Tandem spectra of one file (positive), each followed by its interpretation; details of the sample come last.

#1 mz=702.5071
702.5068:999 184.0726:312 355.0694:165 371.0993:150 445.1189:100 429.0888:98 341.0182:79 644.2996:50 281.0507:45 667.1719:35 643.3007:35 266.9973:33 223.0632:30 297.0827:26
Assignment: [M+H]+ of PC 30:2, C38H72NO8P (rule-based lipid annotation). Retention time: 283 s.
Assigned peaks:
184.0726 C5H15NO4P+
702.5068 C38H73NO8P+ precursor

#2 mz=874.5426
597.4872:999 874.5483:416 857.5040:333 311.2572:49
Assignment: C45H81NO13P+; most likely C45H77O13P as [M+NH4]+. No structure assigned. Likely class: Glycerophospholipids. Retention time: 286 s.
Assigned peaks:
311.2572 C19H35O3+
874.5483 C45H81NO13P+ precursor

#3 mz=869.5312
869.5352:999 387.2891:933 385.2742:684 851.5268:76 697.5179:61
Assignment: Tentative composition C50H78O10P+. Retention time: 289 s.
Assigned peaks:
385.2742 C25H37O3+
387.2891 C25H39O3+
851.5268 C50H76O9P+ (loss of H2O)
869.5352 C50H78O10P+ precursor

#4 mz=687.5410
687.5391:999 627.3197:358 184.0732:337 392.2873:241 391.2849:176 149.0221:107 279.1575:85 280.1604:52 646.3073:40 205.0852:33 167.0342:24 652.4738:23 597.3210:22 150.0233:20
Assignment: SM 33:2;O2, C38H75N2O6P, [M+H]+; sphingomyelin by its class-specific fragments. Only the total of carbons and double bonds is known. Retention time: 293 s.
Assigned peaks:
184.0732 C5H15NO4P+
205.0852 C12H13O3+
687.5391 C38H76N2O6P+ precursor

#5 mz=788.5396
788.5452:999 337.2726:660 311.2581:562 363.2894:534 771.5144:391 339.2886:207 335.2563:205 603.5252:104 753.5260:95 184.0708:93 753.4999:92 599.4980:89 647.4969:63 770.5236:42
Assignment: C42H79NO10P+; most likely C42H75O10P as [M+NH4]+. No structure assigned. Likely class: Glycerophospholipids. Retention time: 294 s.
Assigned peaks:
311.2581 C19H35O3+
335.2563 C21H35O3+
337.2726 C21H37O3+
339.2886 C21H39O3+
363.2894 C23H39O3+
753.5260 C42H76NO8P+•
771.5144 C42H76O10P+ (loss of NH3)
788.5452 C42H79NO10P+ precursor

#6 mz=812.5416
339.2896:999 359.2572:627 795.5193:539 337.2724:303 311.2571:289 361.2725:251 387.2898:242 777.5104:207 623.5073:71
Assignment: Tentative composition C44H79NO10P+. Retention time: 294 s.
Assigned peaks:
311.2571 C19H35O3+
337.2724 C21H37O3+
339.2896 C21H39O3+
359.2572 C23H35O3+
361.2725 C23H37O3+
387.2898 C25H39O3+
777.5104 C44H74O9P+ (loss of H2O + NH3)
795.5193 C44H76O10P+ (loss of NH3)

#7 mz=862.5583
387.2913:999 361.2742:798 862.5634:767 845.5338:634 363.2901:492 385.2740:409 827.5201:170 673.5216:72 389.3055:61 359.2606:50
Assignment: Ion formula C48H81NO10P+; adduct and structure open. Likely class: Glycerophospholipids. Retention time: 295 s.
Assigned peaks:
361.2742 C23H37O3+
363.2901 C23H39O3+
385.2740 C25H37O3+
389.3055 C25H41O3+
827.5201 C48H76O9P+ (loss of H2O + NH3)
845.5338 C48H78O10P+ (loss of NH3)
862.5634 C48H81NO10P+ precursor

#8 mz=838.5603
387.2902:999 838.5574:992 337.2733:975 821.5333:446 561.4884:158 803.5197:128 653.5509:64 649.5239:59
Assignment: Ion formula C46H81NO10P+; adduct and structure open. Retention time: 297 s.
Assigned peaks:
337.2733 C21H37O3+
387.2902 C25H39O3+
561.4884 C36H65O4+
803.5197 C46H76O9P+ (loss of H2O + NH3)
821.5333 C46H78O10P+ (loss of NH3)
838.5574 C46H81NO10P+ precursor

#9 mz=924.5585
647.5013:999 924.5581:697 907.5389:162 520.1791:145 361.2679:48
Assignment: Fragments are those of a phosphatidylinositol. Mass fits PI 40:8, C49H79O13P, as [M+NH4]+. Retention time: 297 s.

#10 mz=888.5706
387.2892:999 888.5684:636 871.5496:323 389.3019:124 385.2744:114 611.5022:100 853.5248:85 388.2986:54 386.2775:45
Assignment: C50H83NO10P+; most likely C50H79O10P as [M+NH4]+. No structure assigned. Likely class: Glycerophospholipids. Retention time: 302 s.
Assigned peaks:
385.2744 C25H37O3+
387.2892 C25H39O3+
871.5496 C50H80O10P+ (loss of NH3)
888.5684 C50H83NO10P+ precursor

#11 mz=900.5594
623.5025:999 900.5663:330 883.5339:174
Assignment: [M+NH4]+ of PI 38:6, C47H79O13P (rule-based lipid annotation). Retention time: 305 s.
Assigned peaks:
883.5339 C47H80O13P+ (loss of NH3)
900.5663 C47H83NO13P+ precursor

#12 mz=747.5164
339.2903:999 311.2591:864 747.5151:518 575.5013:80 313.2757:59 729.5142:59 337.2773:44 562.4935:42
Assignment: C40H76O10P+; most likely C40H75O10P as [M+H]+. No structure assigned. Likely class: Glycerophospholipids. Retention time: 309 s.
Assigned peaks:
311.2591 C19H35O3+
339.2903 C21H39O3+
575.5013 C37H67O4+
747.5151 C40H76O10P+ precursor

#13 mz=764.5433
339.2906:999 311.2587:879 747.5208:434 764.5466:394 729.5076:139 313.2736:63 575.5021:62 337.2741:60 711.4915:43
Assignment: Tentative composition C40H79NO10P+. Retention time: 309 s.
Assigned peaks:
311.2587 C19H35O3+
313.2736 C19H37O3+
337.2741 C21H37O3+
339.2906 C21H39O3+
575.5021 C37H67O4+
711.4915 C40H72O8P+ (loss of 2 H2O + NH3)
729.5076 C40H74O9P+ (loss of H2O + NH3)
747.5208 C40H76O10P+ (loss of NH3)
764.5466 C40H79NO10P+ precursor

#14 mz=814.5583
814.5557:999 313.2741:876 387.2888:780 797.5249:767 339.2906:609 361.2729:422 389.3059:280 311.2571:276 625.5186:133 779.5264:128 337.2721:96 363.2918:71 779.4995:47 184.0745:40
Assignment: C44H81NO10P+; most likely C44H77O10P as [M+NH4]+. No structure assigned. Likely class: Glycerophospholipids. Retention time: 310 s.
Assigned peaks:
184.0745 C12H10NO+
311.2571 C19H35O3+
313.2741 C19H37O3+
337.2721 C21H37O3+
339.2906 C21H39O3+
361.2729 C23H37O3+
387.2888 C25H39O3+
389.3059 C25H41O3+
779.5264 C44H76O9P+ (loss of H2O + NH3)
814.5557 C44H81NO10P+ precursor

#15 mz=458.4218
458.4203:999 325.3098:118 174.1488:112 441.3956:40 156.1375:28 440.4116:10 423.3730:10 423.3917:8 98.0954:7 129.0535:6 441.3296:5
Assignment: Ion formula C27H56NO4+; adduct and structure open. Likely class: Fatty Acyls. Retention time: 311 s.
Assigned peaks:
98.0954 C6H12N+
156.1375 C9H18NO+
174.1488 C9H20NO2+
325.3098 C21H41O2+
440.4116 C27H54NO3+ (loss of H2O)
441.3956 C27H53O4+ (loss of NH3)
458.4203 C27H56NO4+ precursor

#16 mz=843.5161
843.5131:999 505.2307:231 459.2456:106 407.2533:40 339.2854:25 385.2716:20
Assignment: C46H77NaO10P+; most likely C46H77O10P as [M+Na]+. No structure assigned. Likely class: Glycerophospholipids. Retention time: 312 s.
Assigned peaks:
339.2854 C19H40NaO3+
505.2307 C25H39NaO7P+
843.5131 C46H77NaO10P+ precursor

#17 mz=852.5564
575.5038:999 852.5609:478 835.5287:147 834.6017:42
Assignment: C43H83NO13P+; most likely C43H79O13P as [M+NH4]+. No structure assigned. Likely class: Glycerophospholipids. Retention time: 314 s.
Assigned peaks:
575.5038 C37H67O4+
835.5287 C43H80O13P+ (loss of NH3)
852.5609 C43H83NO13P+ precursor

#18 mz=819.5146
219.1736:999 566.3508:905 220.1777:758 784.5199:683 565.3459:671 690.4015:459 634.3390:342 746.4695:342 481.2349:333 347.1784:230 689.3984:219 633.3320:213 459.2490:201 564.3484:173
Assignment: Tentative composition C44H77NaO10P+. Retention time: 317 s.
Assigned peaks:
219.1736 C15H23O+
565.3459 C26H55NaO9P+

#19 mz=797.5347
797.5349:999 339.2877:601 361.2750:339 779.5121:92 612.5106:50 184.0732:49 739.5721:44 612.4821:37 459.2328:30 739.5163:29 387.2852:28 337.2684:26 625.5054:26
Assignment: Tentative composition C44H78O10P+. Retention time: 319 s.
Assigned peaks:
339.2877 C21H39O3+
361.2750 C23H37O3+
459.2328 C19H40O10P+
625.5054 C37H69O7+
797.5349 C44H78O10P+ precursor

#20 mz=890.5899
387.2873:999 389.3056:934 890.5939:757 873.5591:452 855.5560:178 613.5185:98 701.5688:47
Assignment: C50H85NO10P+; most likely C50H81O10P as [M+NH4]+. No structure assigned. Likely class: Glycerophospholipids. Retention time: 325 s.
Assigned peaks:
387.2873 C25H39O3+
389.3056 C25H41O3+
613.5185 C40H69O4+
701.5688 C44H77O6+
855.5560 C50H80O9P+ (loss of H2O + NH3)
873.5591 C50H82O10P+ (loss of NH3)
890.5939 C50H85NO10P+ precursor

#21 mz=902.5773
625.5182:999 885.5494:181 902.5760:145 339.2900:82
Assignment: C47H85NO13P+; most likely C47H81O13P as [M+NH4]+. No structure assigned. Likely class: Glycerophospholipids. Retention time: 327 s.
Assigned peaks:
339.2900 C21H39O3+
885.5494 C47H82O13P+ (loss of NH3)
902.5760 C47H85NO13P+ precursor

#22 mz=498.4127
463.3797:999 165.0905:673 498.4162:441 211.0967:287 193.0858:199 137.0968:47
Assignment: C29H56NO5+; most likely C29H52O5 as [M+NH4]+. No structure assigned. Retention time: 333 s.
Assigned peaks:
137.0968 C9H13O+
165.0905 C10H13O2+
193.0858 C11H13O3+
211.0967 C11H15O4+
463.3797 C29H51O4+ (loss of H2O + NH3)
498.4162 C29H56NO5+ precursor

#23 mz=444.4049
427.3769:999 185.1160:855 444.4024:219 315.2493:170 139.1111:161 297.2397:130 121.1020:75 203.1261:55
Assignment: C26H54NO4+; most likely C26H50O4 as [M+NH4]+. No structure assigned. Likely class: Fatty Acyls. Retention time: 338 s.
Chance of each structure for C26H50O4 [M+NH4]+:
Dioctyl sebacate, CCCCCCCCOC(=O)CCCCCCCCC(=O)OCCCCCCCC: 0.30
bis (2ethylhexyl) sebacate, CCCCC(CC)COC(=O)CCCCCCCCC(=O)OCC(CC)CCCC: 0.09
bis(6-methylheptyl) decanedioate, CC(C)CCCCCOC(=O)CCCCCCCCC(=O)OCCCCCC(C)C: 0.07
not listed: 0.54
Assigned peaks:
121.1020 C9H13+
139.1111 C9H15O+
185.1160 C10H17O3+
427.3769 C26H51O4+ (loss of NH3)
444.4024 C26H54NO4+ precursor

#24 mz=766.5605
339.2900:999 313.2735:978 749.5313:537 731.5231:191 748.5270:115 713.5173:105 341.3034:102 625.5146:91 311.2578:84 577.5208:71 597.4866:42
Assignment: C40H81NO10P+; most likely C40H77O10P as [M+NH4]+. No structure assigned. Likely class: Glycerophospholipids. Retention time: 339 s.
Assigned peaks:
311.2578 C19H35O3+
313.2735 C19H37O3+
339.2900 C21H39O3+
341.3034 C21H41O3+
577.5208 C37H69O4+
625.5146 C34H74O7P+
731.5231 C40H76O9P+ (loss of H2O + NH3)
749.5313 C40H78O10P+ (loss of NH3)

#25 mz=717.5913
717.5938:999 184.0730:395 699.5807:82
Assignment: Lipid SM 35:1;O2 (C40H81N2O6P, [M+H]+); chains and positions are not fixed. Retention time: 341 s.
Assigned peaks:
184.0730 C5H15NO4P+
699.5807 C40H80N2O5P+ (loss of H2O)
717.5938 C40H82N2O6P+ precursor

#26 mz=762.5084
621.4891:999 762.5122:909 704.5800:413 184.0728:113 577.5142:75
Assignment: Precursor ion composition C43H73NO8P+; no structure assigned. Retention time: 341 s.
Assigned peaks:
184.0728 C5H15NO4P+
621.4891 C41H65O4+
762.5122 C43H73NO8P+ precursor

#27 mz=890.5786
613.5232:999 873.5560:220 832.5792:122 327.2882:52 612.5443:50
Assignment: Ion formula C46H85NO13P+; adduct and structure open. Likely class: Glycerophospholipids. Retention time: 343 s.
Assigned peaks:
327.2882 C20H39O3+
612.5443 C37H75NO3P+
613.5232 C43H67NO+•

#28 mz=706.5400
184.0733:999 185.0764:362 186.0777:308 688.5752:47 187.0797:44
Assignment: phosphatidylcholine; PC 30:0; C38H76NO8P; [M+H]+. Retention time: 344 s.
Assigned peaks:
184.0733 C5H15NO4P+

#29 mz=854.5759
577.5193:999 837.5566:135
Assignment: Fragments are those of a phosphatidylinositol. Mass fits PI 34:1, C43H81O13P, as [M+NH4]+. Only the total of carbons and double bonds is known. Retention time: 352 s.
Assigned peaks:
577.5193 C37H69O4+

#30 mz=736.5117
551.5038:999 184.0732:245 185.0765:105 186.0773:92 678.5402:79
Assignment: Level 3: PS 32:0 | C38H74NO10P | [M+H]+. Retention time: 354 s.
Assigned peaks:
551.5038 C35H67O4+

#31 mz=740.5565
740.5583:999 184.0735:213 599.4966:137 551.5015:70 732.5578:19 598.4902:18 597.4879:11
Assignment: Level 3: PC O-34:4 | C42H78NO7P | [M+H]+. Retention time: 354 s.
Assigned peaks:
184.0735 C5H15NO4P+
551.5015 C35H67O4+
740.5583 C42H79NO7P+ precursor

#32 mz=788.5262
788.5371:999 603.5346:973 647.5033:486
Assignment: phosphatidylethanolamine; PE 40:8; C45H74NO8P; [M+H]+. Retention time: 355 s.
Assigned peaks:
603.5346 C39H71O4+
647.5033 C43H67O4+

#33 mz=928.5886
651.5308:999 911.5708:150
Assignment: [M+NH4]+ of PI 40:6, C49H83O13P (rule-based lipid annotation). Retention time: 355 s.

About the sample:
Method: QTOF positive mode
Run type: pooled QC
Data set: Metabolomics Workbench ST000684 - GNPS - Effect of fatty acids on macrophage (wild type versus knockout) lipid levels
